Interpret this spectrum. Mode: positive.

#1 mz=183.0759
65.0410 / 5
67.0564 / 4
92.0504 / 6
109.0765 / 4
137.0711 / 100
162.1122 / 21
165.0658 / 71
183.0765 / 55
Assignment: Best ion formula, uncertain: C8H11N2O3+. (p = 0.68). Elutes at 21 s.
Peak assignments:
92.0504 C6H6N+ (C2H5NO3 lost)
109.0765 C6H9N2+ (C2H2O3 lost)
137.0711 C7H9N2O+ (CH2O2 lost)
165.0658 C8H9N2O2+ (H2O lost)
183.0765 precursor

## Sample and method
Species: Mus musculus
Sample metadata: material: plasma; treatment: Mediterranean diet (maternal); method: QTOF positive mode; time: 10.1 months of age
Data set: Metabolomics Workbench ST000779 - GNPS - Lipidomics pilot project for mice exposure to bisphenol A and high fat diets
